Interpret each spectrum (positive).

Spectrum(id="F1", chargeState="1+", pepmass=705.9799, peak_list={84.9583: (10, "H2FS2+"), 87.9623: 9, 373.9676: 8, 383.7384: 9, 413.7990: 11, 455.9828: 10, 473.8476: 9, 475.4199: 8, 482.3156: 9, 500.8906: 8, 517.9235: 8, 520.0115: 16, 564.0206: 8, 568.7569: 10, 570.1660: 8, 576.7934: 8, 582.0356: 10, 601.4117: 9, 602.0223: (77, "C17H22FKNO17S+"), 603.0298: (19, "C19H20FO19S+"), 605.7393: 8, 622.0266: (44, "C19H21KNO20+ (loss of HFS2)"), 623.0276: 9, 624.3866: 9, 628.8956: (11, "C16H11FKO19S2+ (loss of C3H11NO)"), 636.0605: 9, 644.0126: (25, "C19H22FKO19S+•"), 646.0121: (10, "C18H22FKNO19S+ (loss of COS)"), 657.9877: (15, "C19H20FKO20S+•"), 659.9985: 12, 683.9990: 9, 685.9733: (16, "C19H21KNO20S2+ (loss of HF)"), 688.0114: 11, 690.9947: 14, 702.3821: 8, 705.9789: (100, "C19H22FKNO20S2+ (precursor)")})
Interpretation: Formula only (level 4): C19H22FNO20S2, [M+K]+. RT 0.1 min.

Spectrum(id="F2", chargeState="1+", pepmass=268.1154, peak_list={86.0615: 8, 87.0431: (45, "C4H7O2+"), 97.9692: 6, 97.9909: 4, 101.0603: (100, "C5H9O2+"), 102.0638: 7, 102.0931: 6, 112.0748: (6, "C6H10NO+"), 120.9738: 5, 126.0907: (5, "C7H12NO+"), 126.9809: 10, 134.0877: 5, 150.0535: (5, "C6H9NNaO2+"), 155.0629: 8, 157.0074: 5, 168.0672: 5, 172.0979: 17, 172.9399: 5, 174.8985: 6, 174.9879: 5, 184.0283: 5, 186.1127: (72, "C9H16NO3+ (loss of C2H3NaO2)"), 187.1117: 5, 188.1120: 5, 194.0868: 5, 195.0769: 4, 198.9979: 5, 201.1012: 5, 210.9255: 5, 214.1166: 5, 225.0039: 6, 228.0621: 5, 248.9199: 7, 249.1521: 5, 250.9305: 6, 254.0083: 4})
Interpretation: The ion is C11H19NNaO5+. Another ion of the same compound would help confirm this. (p = 0.94). RT 3.7 min.

Spectrum(id="F3", chargeState="1+", pepmass=254.0998, peak_list={48.0243: 4, 86.0619: 6, 87.0446: (100, "C4H7O2+"), 88.0509: 7, 88.0742: 4, 92.9482: 6, 98.9753: 7, 112.0750: (15, "C6H10NO+"), 119.0608: 6, 128.9870: 4, 133.0659: 5, 134.9177: 4, 137.0436: (4, "C4H9O5+"), 139.9825: 3, 145.8625: 5, 156.9350: 4, 160.9933: 6, 163.0354: 5, 165.0215: 5, 170.0186: 4, 172.0966: (67, "C8H14NO3+ (loss of C2H3NaO2)"), 173.1006: 10, 174.1025: 4, 183.9171: 5, 184.9296: 5, 185.1162: 5, 187.9237: 6, 188.9690: 4, 198.9079: 4, 207.0567: 4, 212.9369: 6, 220.0745: 3, 239.9309: 4, 242.9026: 4, 247.0662: 4, 249.8270: 4})
Interpretation: The ion is C10H17NNaO5+. Another ion of the same compound would help confirm this. (p = 0.92). RT 3.2 min.

Spectrum(id="F4", chargeState="1+", pepmass=343.2947, peak_list={82.9781: 4, 83.0832: 4, 95.0842: 4, 97.9909: 4, 106.0664: 3, 109.0991: 5, 118.9179: 4, 123.1236: 4, 133.9313: 6, 145.0187: 4, 155.0456: 3, 159.9684: 4, 183.1745: (12, "C12H23O+"), 184.1763: 3, 185.1110: 4, 187.0828: 4, 192.8729: 3, 192.9474: 3, 195.9861: 3, 210.9314: 4, 222.8174: 3, 224.0954: 4, 239.9412: 3, 240.2325: (100, "C15H30NO+"), 241.2338: 19, 243.0579: 4, 255.9290: 4, 256.8876: 3, 260.9501: 4, 263.0773: 3, 266.9125: 3, 284.9652: 4, 296.2063: 4, 324.2342: 5, 324.9718: 4, 331.2198: 4})
Interpretation: The ion is C19H39N2O3+. (p = 1.00). RT 5.4 min.

Spectrum(id="F5", chargeState="1+", pepmass=705.9781, peak_list={84.9590: 11, 88.1097: 13, 221.0727: (7, "C14H14K+"), 246.9164: (8, "CH4KO10S+"), 269.9383: 10, 273.1358: 10, 310.9935: 8, 315.1833: 8, 336.9247: 8, 355.0586: 8, 376.3860: 8, 439.3493: 11, 477.9854: 8, 480.0044: 14, 481.7352: 9, 508.8423: 8, 520.0067: 8, 525.8719: 8, 538.0093: 9, 564.0728: 8, 573.9751: 11, 582.0172: 25, 596.7307: 8, 602.0208: (37, "C17H22FKNO17S+"), 603.0142: 16, 604.0400: (9, "C19H21FO19S+•"), 605.2551: 8, 609.8616: 11, 622.0312: (11, "C19H21KNO20+ (loss of HFS2)"), 629.8684: 12, 644.0106: (24, "C19H22FKO19S+•"), 656.0106: 9, 659.9725: (15, "C18H20FKNO18S2+ (loss of CH2O2)"), 685.9791: 13, 686.9610: (12, "C19H19FKNO19S2+•"), 705.9794: (100, "C19H22FKNO20S2+ (precursor)")})
Interpretation: Best formula C19H22FNO20S2 as [M+K]+; not identified further. RT 2.2 min.

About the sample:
Species: Rattus norvegicus
MS platform: maXis
Sample: blank or medium control
Method: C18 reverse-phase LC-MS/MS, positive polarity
Material: feces
Dataset: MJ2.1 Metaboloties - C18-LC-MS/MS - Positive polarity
Keywords: MJ2.1 metabolites
